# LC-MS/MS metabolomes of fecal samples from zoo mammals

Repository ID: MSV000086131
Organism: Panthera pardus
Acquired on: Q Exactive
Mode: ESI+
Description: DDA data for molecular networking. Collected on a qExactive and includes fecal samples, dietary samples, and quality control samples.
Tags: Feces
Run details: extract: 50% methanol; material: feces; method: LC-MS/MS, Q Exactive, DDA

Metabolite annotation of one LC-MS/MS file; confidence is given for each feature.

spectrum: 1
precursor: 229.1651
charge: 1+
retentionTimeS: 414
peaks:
69.8899:59
95.0857:82 C7H11+
113.9637:141
115.0866:1000 C5H11N2O+
116.9511:89
117.9596:78
145.9549:76
152.8282:64
163.9648:115
164.9841:663
188.0002:83
Call: The ion is C10H21N4O2+.

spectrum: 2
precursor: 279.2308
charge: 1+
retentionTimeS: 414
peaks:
67.0543:505 C5H7+
69.0699:107 C5H9+
81.0699:753 C6H9+
93.0697:86 C7H9+
95.0854:1000 C7H11+
107.0855:104 C8H11+
109.1012:719 C8H13+
121.1009:93 C9H13+
123.1167:437 C9H15+
135.1171:94 C10H15+
137.1322:112 C10H17+
149.0234:97
149.1325:87 C11H17+
173.1321:77
192.9107:139
210.9218:143
261.2220:75 C18H29O+ (H2O lost)
279.2317:174 C18H31O2+ (precursor)
Call: The ion is C18H31O2+. Class: Fatty Acyls.

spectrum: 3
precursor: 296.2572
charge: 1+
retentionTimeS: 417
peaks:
57.0702:874 C4H9+
67.0544:163 C5H7+
81.0698:241 C6H9+
95.0855:198 C7H11+
109.1012:331 C8H13+
113.0708:228
119.0858:132 C9H11+
121.1013:110 C9H13+
127.1117:1000 C8H15O+
135.1167:293 C10H15+
153.1271:128 C10H17O+
169.1221:346 C10H17O2+
171.0217:136
187.0162:111
201.0717:394
215.0109:288
233.0214:168
279.2318:279 C18H31O2+ (NH3 lost)
Call: The ion is C18H34NO2+.

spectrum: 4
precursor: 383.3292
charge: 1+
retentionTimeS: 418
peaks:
81.0698:419 C6H9+
95.0855:352 C7H11+
107.0855:308 C8H11+
109.1012:598 C8H13+
121.1010:243 C9H13+
135.1166:388 C10H15+
147.1167:304 C11H15+
149.1324:371 C11H17+
159.1168:229 C12H15+
161.1324:313 C12H17+
163.1481:264 C12H19+
175.1479:227 C13H19+
201.1633:243 C15H21+
215.1793:375 C16H23+
255.2101:291 C19H27+
273.2203:239 C19H29O+
365.3206:792 C27H41+ (H2O lost)
383.3318:1000 C27H43O+ (precursor)
Call: The ion is C27H43O+. Class: Steroids and steroid derivatives.

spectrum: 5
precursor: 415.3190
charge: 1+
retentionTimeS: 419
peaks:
81.0698:331 C6H9+
95.0855:302 C7H11+
101.0597:187 C5H9O2+
107.0851:234 C8H11+
109.1014:260 C8H13+
119.0854:380 C9H11+
121.1012:205 C9H13+
133.1007:207 C10H13+
135.1168:194 C10H15+
145.1011:213 C11H13+
147.1168:250 C11H15+
149.1327:233 C11H17+
159.1168:348 C12H15+
161.1327:257 C12H17+
213.1637:190 C16H21+
215.1796:191 C16H23+
397.3097:1000 C27H41O2+ (H2O lost)
415.3198:634 C27H43O3+ (precursor)
Call: The ion is C27H43O3+. Class: Steroids and steroid derivatives.

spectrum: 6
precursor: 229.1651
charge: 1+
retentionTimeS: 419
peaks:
64.9082:41
113.0712:55 C5H9N2O+
113.9637:66
115.0866:1000 C5H11N2O+
116.9632:59
121.9731:76
124.8557:42
164.9846:394
175.1478:48
188.0009:161
205.9875:51
Call: The ion is C10H21N4O2+.

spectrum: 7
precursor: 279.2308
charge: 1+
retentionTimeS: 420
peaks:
67.0543:569 C5H7+
69.0699:95 C5H9+
81.0699:1000 C6H9+
93.0698:163 C7H9+
95.0855:972 C7H11+
107.0856:95 C8H11+
109.1012:480 C8H13+
121.1013:216 C9H13+
123.1167:340 C9H15+
133.1010:85 C10H13+
135.1170:203 C10H15+
137.1325:184 C10H17+
149.0235:334
149.0964:85 C10H13O+
149.1322:88 C11H17+
192.9112:243
210.9218:233
279.2330:225 C18H31O2+ (precursor)
Call: The ion is C18H31O2+. Class: Fatty Acyls.

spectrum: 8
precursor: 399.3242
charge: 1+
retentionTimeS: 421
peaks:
81.0699:409 C6H9+
95.0854:690 C7H11+
107.0857:272 C8H11+
109.1012:614 C8H13+
119.0856:274 C9H11+
121.1013:474 C9H13+
133.1009:289 C10H13+
135.1167:745 C10H15+
147.1165:535 C11H15+
149.1322:434 C11H17+
161.1326:979 C12H17+
163.1481:270 C12H19+
175.1485:510 C13H19+
189.1638:372 C14H21+
201.1640:328 C15H21+
203.1792:368 C15H23+
215.1793:752 C16H23+
399.3248:1000 C27H43O2+ (precursor)
Call: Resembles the [M+H-2H2O]+ spectrum of ChenoDeoxyCholic acid (CC(CCC(=O)O)C1CCC2C3C(O)CC4CC(O)CCC4(C)C3CCC12C, m/z 357.2788); the precursor differs by +C3H6. That gives C27H43O2+.

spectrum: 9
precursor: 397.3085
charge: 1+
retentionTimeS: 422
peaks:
81.0699:359 C6H9+
95.0855:447 C7H11+
107.0855:344 C8H11+
109.1012:318 C8H13+
121.1009:400 C9H13+
133.1013:282 C10H13+
135.1165:492 C10H15+
147.1167:520 C11H15+
149.1322:248 C11H17+
161.1325:497 C12H17+
163.1480:230 C12H19+
173.1327:266 C13H17+
175.1482:352 C13H19+
187.1482:219 C14H19+
201.1631:269 C15H21+
215.1795:449 C16H23+
287.1998:239 C19H27O2+
397.3098:1000 C27H41O2+ (precursor)
Call: The ion is C27H41O2+. Class: Steroids and steroid derivatives.

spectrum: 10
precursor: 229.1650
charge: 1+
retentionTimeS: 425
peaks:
115.0866:1000 C5H11N2O+
116.9512:83
118.9504:49
118.9672:72
131.9745:73
152.0066:61
164.9851:450
165.0067:82
188.0007:188
Call: The ion is C10H21N4O2+.

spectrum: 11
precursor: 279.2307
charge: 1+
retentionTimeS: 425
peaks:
67.0543:630 C5H7+
69.0700:201 C5H9+
81.0699:888 C6H9+
93.0699:213 C7H9+
95.0855:1000 C7H11+
107.0854:224 C8H11+
109.1012:442 C8H13+
121.1011:334 C9H13+
123.1167:233 C9H15+
133.1012:128 C10H13+
135.1167:299 C10H15+
137.1324:180 C10H17+
149.0232:181
149.0963:129 C10H13O+
149.1329:179 C11H17+
163.1116:167 C11H15O+
192.9108:130
279.2310:381 C18H31O2+ (precursor)
Call: The ion is C18H31O2+. Class: Fatty Acyls.

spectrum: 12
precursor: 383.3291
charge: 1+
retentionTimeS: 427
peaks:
81.0699:320 C6H9+
95.0855:262 C7H11+
107.0854:193 C8H11+
109.1012:258 C8H13+
119.0854:155 C9H11+
133.1010:189 C10H13+
145.1010:277 C11H13+
147.1169:217 C11H15+
159.1167:361 C12H15+
161.1326:197 C12H17+
173.1327:205 C13H17+
199.1478:175 C15H19+
213.1637:197 C16H21+
227.1780:163
253.1953:167 C19H25+
255.2095:208
365.3206:277 C27H41+ (H2O lost)
383.3313:1000 C27H43O+ (precursor)
Call: The ion is C27H43O+. Class: Steroids and steroid derivatives.

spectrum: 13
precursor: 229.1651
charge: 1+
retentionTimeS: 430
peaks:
113.9638:60
115.0866:1000 C5H11N2O+
116.9632:51
119.9752:54
145.9547:61
163.9649:154
164.9848:347
165.9623:68
188.0002:96
Call: The ion is C10H21N4O2+.

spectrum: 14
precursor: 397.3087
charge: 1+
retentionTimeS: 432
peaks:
81.0699:178 C6H9+
95.0854:197 C7H11+
97.1011:120 C7H13+
107.0854:121 C8H11+
109.1012:328 C8H13+
119.0854:117 C9H11+
145.1010:189 C11H13+
147.1167:168 C11H15+
159.1167:231 C12H15+
161.1325:191 C12H17+
199.1481:139 C15H19+
213.1635:176 C16H21+
241.1948:157 C18H25+
255.2100:135 C19H27+
271.2050:202 C19H27O+
297.2203:123 C21H29O+
379.2989:299 C27H39O+ (H2O lost)
397.3095:1000 C27H41O2+ (precursor)
Call: The ion is C27H41O2+. Class: Steroids and steroid derivatives. Possibly formed in the source.

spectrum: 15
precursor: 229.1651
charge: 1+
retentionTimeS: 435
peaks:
50.0538:47
102.0986:54
113.9635:88
115.0867:1000 C5H11N2O+
116.9520:68
119.9746:66
123.1029:63
145.9553:91
163.9648:239
164.9843:362
165.9624:95
188.0005:123
Call: The ion is C10H21N4O2+.

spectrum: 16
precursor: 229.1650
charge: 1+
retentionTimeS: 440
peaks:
115.0865:1000 C5H11N2O+
116.9519:70
118.9495:69
119.9753:58
121.9338:62
145.9545:75
163.9648:147
164.9695:49
164.9846:274
188.0002:93
Call: The ion is C10H21N4O2+.

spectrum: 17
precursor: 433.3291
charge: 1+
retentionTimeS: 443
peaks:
95.0856:49 C7H11+
107.0853:51 C8H11+
145.1010:52 C11H13+
147.1167:101 C11H15+
159.1169:117 C12H15+
199.1482:140 C15H19+
201.1638:45 C15H21+
213.1638:53 C16H21+
227.1791:147 C17H23+
241.1947:44 C18H25+
255.2108:104 C19H27+
303.2314:46 C20H31O2+
351.1450:98
397.3092:1000 C27H41O2+ (2 H2O lost)
415.3190:50 C27H43O3+ (H2O lost)
Call: The ion is C27H45O4+. Class: Steroids and steroid derivatives.

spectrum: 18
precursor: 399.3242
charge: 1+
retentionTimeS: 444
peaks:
81.0698:394 C6H9+
95.0854:624 C7H11+
107.0854:286 C8H11+
109.1012:421 C8H13+
121.1010:461 C9H13+
133.1010:290 C10H13+
135.1166:623 C10H15+
147.1167:502 C11H15+
149.1324:430 C11H17+
161.1323:645 C12H17+
163.1480:279 C12H19+
175.1481:375 C13H19+
189.1636:260 C14H21+
215.1791:351 C16H23+
243.2104:232 C18H27+
257.2258:331 C19H29+
289.2157:283 C19H29O2+
399.3252:1000 C27H43O2+ (precursor)
Call: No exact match. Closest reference: ChenoDeoxyCholic acid, CC(CCC(=O)O)C1CCC2C3C(O)CC4CC(O)CCC4(C)C3CCC12C ([M+H-2H2O]+ 357.2788), shifted by +42.0470 (+C3H6). Ion formula C27H43O2+.

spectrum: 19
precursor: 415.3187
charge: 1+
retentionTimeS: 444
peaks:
93.0699:69 C7H9+
95.0855:88 C7H11+
97.1012:102 C7H13+
105.0696:74 C8H9+
119.0857:213 C9H11+
133.1012:71 C10H13+
135.1169:67 C10H15+
145.1010:99 C11H13+
147.1170:99 C11H15+
159.1170:93 C12H15+
161.1323:76 C12H17+
199.1482:162 C15H19+
213.1635:165 C16H21+
227.1790:173 C17H23+
241.1945:91 C18H25+
255.2105:123 C19H27+
303.2312:150 C20H31O2+
397.3095:1000 C27H41O2+ (H2O lost)
Call: The ion is C27H43O3+. Class: Steroids and steroid derivatives.

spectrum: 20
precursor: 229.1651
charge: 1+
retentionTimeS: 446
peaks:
57.9889:49
72.0132:45
99.9785:44
115.0867:1000 C5H11N2O+
116.9513:185
117.9602:72
119.9754:81
163.9646:99
164.9842:425
165.9624:67
188.0008:95
202.9236:49
Call: The ion is C10H21N4O2+.

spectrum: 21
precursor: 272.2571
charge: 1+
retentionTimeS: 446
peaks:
57.0702:271 C4H9+
62.0603:388 C2H8NO+
71.0857:271 C5H11+
72.0444:269 C3H6NO+
81.0699:53 C6H9+
85.1012:167 C6H13+
90.0550:336 C3H8NO2+
104.0705:62 C4H10NO2+
113.0709:463
126.8929:42
155.9746:78
188.0235:72
214.0038:50
230.2474:223 C14H32NO+ (C2H2O lost)
232.0152:75
244.2632:837 C15H34NO+ (CO lost)
254.2476:557 C16H32NO+ (H2O lost)
272.2585:1000 C16H34NO2+ (precursor)
Call: [M+H]+ of NAE 14:0, C16H33NO2 (rule-based lipid annotation). The spectrum gives chain length, not branching or attachment site.

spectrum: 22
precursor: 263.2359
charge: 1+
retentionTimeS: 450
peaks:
57.0701:297 C4H9+
67.0543:380 C5H7+
81.0699:665 C6H9+
95.0856:645 C7H11+
109.1013:569 C8H13+
119.0857:198 C9H11+
121.1012:246 C9H13+
123.1170:322 C9H15+
133.1011:347 C10H13+
135.1165:203 C10H15+
147.1164:383 C11H15+
149.1324:241 C11H17+
161.1326:259 C12H17+
165.1638:225 C12H21+ (C6H10O lost)
175.1480:231 C13H19+ (C5H12O lost)
179.0156:755
245.2263:942 C18H29+ (H2O lost)
263.2366:1000 C18H31O+ (precursor)
Call: The ion is C18H31O+.

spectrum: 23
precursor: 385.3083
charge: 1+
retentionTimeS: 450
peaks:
95.0853:249 C7H11+
109.1011:255 C8H13+
113.0961:467 C7H13O+
135.1169:277 C10H15+
145.1011:204 C11H13+
147.1170:288 C11H15+
159.1165:186 C12H15+
161.1322:183 C12H17+
173.1326:186 C13H17+
187.1480:258 C14H19+
189.1639:193 C14H21+
199.1479:188 C15H19+
201.1637:198 C15H21+
213.1637:239 C16H21+
295.2434:259
349.2882:1000 C26H37+ (2 H2O lost)
367.2993:803 C26H39O+ (H2O lost)
385.3079:428 C26H41O2+ (precursor)
Call: The ion is C26H41O2+. Class: Steroids and steroid derivatives.

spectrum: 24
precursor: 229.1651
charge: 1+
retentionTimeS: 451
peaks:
54.9755:51
79.1047:56
107.9184:55
115.0865:1000 C5H11N2O+
116.9519:134
119.9677:79
145.9548:71
163.9649:340
164.9842:376
165.1649:65
165.9625:106
187.9992:90
Call: The ion is C10H21N4O2+.

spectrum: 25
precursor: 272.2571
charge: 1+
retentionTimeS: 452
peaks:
57.0701:162 C4H9+
62.0603:363 C2H8NO+
71.0855:185 C5H11+
72.0444:228 C3H6NO+
85.1011:47 C6H13+
90.0549:264 C3H8NO2+
109.1015:41 C8H13+
113.0709:227
230.2484:41 C14H32NO+ (C2H2O lost)
232.0139:43
244.2631:1000 C15H34NO+ (CO lost)
254.2476:536 C16H32NO+ (H2O lost)
272.2582:872 C16H34NO2+ (precursor)
Call: Likely formula C16H33NO2 ([M+H]+, ion C16H34NO2+).

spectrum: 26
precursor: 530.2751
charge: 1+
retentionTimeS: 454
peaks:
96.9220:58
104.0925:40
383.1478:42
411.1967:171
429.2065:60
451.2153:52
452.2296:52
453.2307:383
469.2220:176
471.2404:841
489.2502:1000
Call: No annotation.

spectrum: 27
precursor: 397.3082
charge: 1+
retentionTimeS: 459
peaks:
81.0696:263 C6H9+
95.0856:269 C7H11+
107.0854:170 C8H11+
109.1010:300 C8H13+
115.9641:210
119.0854:170 C9H11+
121.1010:243 C9H13+
135.1165:440 C10H15+
147.1166:246 C11H15+
149.1327:239 C11H17+
159.1171:201 C12H15+
161.1323:276 C12H17+
175.1481:157 C13H19+
201.1636:177 C15H21+
215.1792:238 C16H23+
357.1452:260
379.2982:165 C27H39O+ (H2O lost)
397.3101:1000 C27H41O2+ (precursor)
Call: The ion is C27H41O2+. Class: Steroids and steroid derivatives.

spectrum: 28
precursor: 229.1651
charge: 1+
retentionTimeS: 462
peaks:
90.9204:44
105.8536:50
115.0866:1000 C5H11N2O+
116.9521:119
116.9623:46
119.9754:116
121.9729:62
163.9654:78
164.9843:121
165.9624:58
169.1158:48
Call: The ion is C10H21N4O2+.

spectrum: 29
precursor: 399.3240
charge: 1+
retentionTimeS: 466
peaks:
81.0699:400 C6H9+
95.0855:539 C7H11+
107.0856:288 C8H11+
109.1012:333 C8H13+
121.1011:358 C9H13+
135.1168:433 C10H15+
147.1168:462 C11H15+
149.1324:364 C11H17+
161.1323:552 C12H17+
163.1482:274 C12H19+
175.1478:378 C13H19+
189.1638:390 C14H21+
201.1633:315 C15H21+
203.1791:331 C15H23+
215.1792:611 C16H23+
243.2105:323 C18H27+
257.2263:354 C19H29+
399.3250:1000 C27H43O2+ (precursor)
Call: Level 3: related to the [M+H-2H2O]+ ion of ChenoDeoxyCholic acid, CC(CCC(=O)O)C1CCC2C3C(O)CC4CC(O)CCC4(C)C3CCC12C, with +C3H6 (+42.0470 Da). That gives C27H43O2+.
